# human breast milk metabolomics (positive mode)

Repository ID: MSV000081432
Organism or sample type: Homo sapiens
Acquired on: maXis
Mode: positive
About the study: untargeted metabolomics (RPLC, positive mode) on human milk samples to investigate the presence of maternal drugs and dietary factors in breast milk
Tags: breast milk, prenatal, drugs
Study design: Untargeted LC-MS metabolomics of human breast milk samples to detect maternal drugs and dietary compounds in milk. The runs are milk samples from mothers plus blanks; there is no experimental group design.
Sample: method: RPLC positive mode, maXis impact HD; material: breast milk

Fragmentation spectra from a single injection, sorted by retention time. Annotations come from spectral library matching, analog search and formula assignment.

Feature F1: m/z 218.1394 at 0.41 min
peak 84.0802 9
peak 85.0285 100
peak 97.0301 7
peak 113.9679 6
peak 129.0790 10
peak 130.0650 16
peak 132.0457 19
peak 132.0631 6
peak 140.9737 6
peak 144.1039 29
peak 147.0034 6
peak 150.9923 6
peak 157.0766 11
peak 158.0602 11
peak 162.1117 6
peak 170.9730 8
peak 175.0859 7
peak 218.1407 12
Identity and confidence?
Composition C10H20NO4+; not identified further. Confidence 0.96.
Peaks:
  218.1407 = C10H20NO4+ (precursor)
  162.1117 = C7H16NO3+ loss of C3H4O
  130.0650 = C9H8N+ loss of CH12O4
  97.0301 = C5H5O2+
  85.0285 = C4H5O2+
  84.0802 = C5H10N+

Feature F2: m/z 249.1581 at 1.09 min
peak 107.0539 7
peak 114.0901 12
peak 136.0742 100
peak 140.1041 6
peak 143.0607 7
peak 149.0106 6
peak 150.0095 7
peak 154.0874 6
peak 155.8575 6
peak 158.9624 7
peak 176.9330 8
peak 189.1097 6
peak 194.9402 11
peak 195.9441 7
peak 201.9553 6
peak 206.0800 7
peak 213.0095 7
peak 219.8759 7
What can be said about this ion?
Composition C12H22N2NaO2+; not identified further. Another ion of the same compound would help confirm this. Confidence 0.95.
Peaks:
  154.0874 = C8H12NO2+ loss of C4H10NNa
  140.1041 = C6H15NNaO+
  136.0742 = C6H11NNaO+
  114.0901 = C6H12NO+

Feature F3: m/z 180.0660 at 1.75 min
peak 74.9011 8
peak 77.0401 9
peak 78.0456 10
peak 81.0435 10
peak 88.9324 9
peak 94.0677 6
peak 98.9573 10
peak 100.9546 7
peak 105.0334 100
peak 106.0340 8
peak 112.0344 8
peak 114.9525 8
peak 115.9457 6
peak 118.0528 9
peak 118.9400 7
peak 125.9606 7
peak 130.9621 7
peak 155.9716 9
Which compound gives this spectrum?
Composition C9H10NO3+; not identified further. Confidence 0.99.
Peaks:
  105.0334 = C7H5O+ loss of C2H5NO2
  77.0401 = C6H5+

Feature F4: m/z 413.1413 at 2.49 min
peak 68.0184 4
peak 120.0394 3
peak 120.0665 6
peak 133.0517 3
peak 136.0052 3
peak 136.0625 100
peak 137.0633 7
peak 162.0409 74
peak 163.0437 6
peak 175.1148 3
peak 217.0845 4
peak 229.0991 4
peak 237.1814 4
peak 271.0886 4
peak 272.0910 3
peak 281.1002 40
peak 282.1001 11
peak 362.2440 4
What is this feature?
Level 3: C15H20N6O8 | [M+H]+ | N6-Threonylcarbamoyladenosine or isomer | CC(O)C(NC(=O)Nc1ncnc2c1ncn2C1OC(CO)C(O)C1O)C(=O)O. Belongs to Nucleosides, nucleotides, and analogues > Purine nucleosides.
Peaks:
  281.1002 = C10H13N6O4+
  136.0625 = C5H6N5+
  120.0665 = C4H10NO3+

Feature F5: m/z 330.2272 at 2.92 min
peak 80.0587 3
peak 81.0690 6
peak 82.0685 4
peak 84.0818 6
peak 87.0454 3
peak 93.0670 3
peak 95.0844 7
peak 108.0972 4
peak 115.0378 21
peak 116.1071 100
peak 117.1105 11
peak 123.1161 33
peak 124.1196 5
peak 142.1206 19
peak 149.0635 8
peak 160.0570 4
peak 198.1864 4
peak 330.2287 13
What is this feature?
Ion C17H32NO5+, likely [M+H]+ of C17H31NO5; structure open. Class: Fatty Acyls. Confidence 0.91.
Peaks:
  330.2287 = C17H32NO5+ (precursor)
  198.1864 = C12H24NO+
  123.1161 = C9H15+
  116.1071 = C6H14NO+
  115.0378 = C5H7O3+
  95.0844 = C7H11+
  84.0818 = C5H10N+
  81.0690 = C6H9+
Possible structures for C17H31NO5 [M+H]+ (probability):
  COCCN1C(C)(C)CC(OC(=O)CCCC(=O)O)CC1(C)C (in silico) (0.09)
  COCCN1C(C)(C)CC(OC(=O)CCC(=O)OC)CC1(C)C (in silico) (0.06)
  none of these (0.85)

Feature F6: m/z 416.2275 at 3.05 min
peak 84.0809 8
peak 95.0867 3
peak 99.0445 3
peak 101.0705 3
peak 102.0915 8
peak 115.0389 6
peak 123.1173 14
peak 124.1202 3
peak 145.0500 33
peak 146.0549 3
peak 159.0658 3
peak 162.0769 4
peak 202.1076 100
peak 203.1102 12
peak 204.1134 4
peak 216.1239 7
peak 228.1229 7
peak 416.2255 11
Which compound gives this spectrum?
Ion C20H34NO8+, likely [M+H]+ of C20H33NO8; structure open. Confidence 0.92.
Peaks:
  416.2255 = C20H34NO8+ (precursor)
  228.1229 = C11H18NO4+
  216.1239 = C10H18NO4+
  202.1076 = C9H16NO4+
  145.0500 = C6H9O4+
  123.1173 = C9H15+
  115.0389 = C5H7O3+
  102.0915 = C5H12NO+
  84.0809 = C5H10N+
Possible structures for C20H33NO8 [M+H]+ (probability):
  COC(=O)CCC(=O)OC1CC(C)(C)N(CCOC(=O)CCC(=O)O)C(C)(C)C1 (in silico) (0.21)
  none of these (0.79)

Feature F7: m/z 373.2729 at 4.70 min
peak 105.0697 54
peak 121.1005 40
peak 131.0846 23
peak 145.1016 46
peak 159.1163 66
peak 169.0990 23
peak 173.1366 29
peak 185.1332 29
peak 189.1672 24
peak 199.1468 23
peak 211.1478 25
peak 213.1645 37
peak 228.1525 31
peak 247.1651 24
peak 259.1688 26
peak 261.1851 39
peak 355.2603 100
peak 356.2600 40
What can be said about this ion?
cholic acid, CC(CCC(=O)O)C1CCC2C3C(O)CC4CC(O)CCC4(C)C3CC(O)C12C or a close isomer (C24H40O5, [M+H-2H2O]+). Class: Steroids and steroid derivatives. Confidence 0.93.
Peaks:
  355.2603 = C24H35O2+ loss of H2O
  261.1851 = C17H25O2+
  259.1688 = C17H23O2+
  213.1645 = C16H21+
  211.1478 = C16H19+
  199.1468 = C15H19+
  185.1332 = C14H17+
  159.1163 = C12H15+
  145.1016 = C11H13+
  131.0846 = C10H11+
  121.1005 = C9H13+
  105.0697 = C8H9+
Possible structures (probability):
  cholic acid, CC(CCC(=O)O)C1CCC2C3C(O)CC4CC(O)CCC4(C)C3CC(O)C12C as [M+H-2H2O]+ (0.48)
  Apocholic acid, CC(CCC(=O)O)C1CCC2=C3CCC4CC(O)CCC4(C)C3CC(O)C21C as [M+H-H2O]+ (0.07)
  3a,7a,14a-(OH)3-5b-cholanic acid, CC(CCC(=O)O)C1CCC2(O)C3C(O)CC4CC(O)CCC4(C)C3CCC12C as [M+H-2H2O]+ (0.04)
  1,3,12-Trihydroxycholan-24-oic acid, CC(CCC(=O)O)C1CCC2C3CCC4CC(O)CC(O)C4(C)C3CC(O)C12C as [M+H-2H2O]+ (0.04)
  CC(CCC(=O)O)C1CC2C3C(O)CC4CC(O)CCC4(C)C3CC(O)C2(C)C1 as [M+H-2H2O]+ (0.04)
  none of these (0.33)

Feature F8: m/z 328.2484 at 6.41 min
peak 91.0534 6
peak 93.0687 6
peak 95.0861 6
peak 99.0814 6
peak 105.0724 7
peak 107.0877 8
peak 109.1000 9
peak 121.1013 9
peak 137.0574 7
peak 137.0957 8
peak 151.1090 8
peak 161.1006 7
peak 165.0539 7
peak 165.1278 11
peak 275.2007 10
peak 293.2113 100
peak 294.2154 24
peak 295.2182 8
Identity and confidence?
Ion C18H34NO4+, likely [M+NH4]+ of C18H30O4; structure open. Confidence 0.93.
Peaks:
  293.2113 = C18H29O3+ loss of H2O + NH3
  275.2007 = C18H27O2+ loss of 2 H2O + NH3
  165.1278 = C11H17O+
  165.0539 = C9H9O3+
  137.0957 = C9H13O+
  121.1013 = C9H13+
  109.1000 = C8H13+
  99.0814 = C6H11O+
  95.0861 = C7H11+
  93.0687 = C7H9+
  91.0534 = C7H7+

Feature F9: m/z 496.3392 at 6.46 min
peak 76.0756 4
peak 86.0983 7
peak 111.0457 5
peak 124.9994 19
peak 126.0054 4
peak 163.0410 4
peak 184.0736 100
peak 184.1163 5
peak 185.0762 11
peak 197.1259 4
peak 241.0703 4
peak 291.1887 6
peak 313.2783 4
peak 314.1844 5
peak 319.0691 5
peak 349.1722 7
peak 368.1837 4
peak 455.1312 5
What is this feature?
Composition C24H51NO7P+; not identified further. Class: Glycerophospholipids. Confidence 0.95.
Peaks:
  368.1837 = C15H31NO7P+
  184.0736 = C5H15NO4P+
  163.0410 = C9H7O3+
  124.9994 = C2H6O4P+
  111.0457 = C6H7O2+
  86.0983 = C5H12N+
  76.0756 = C3H10NO+
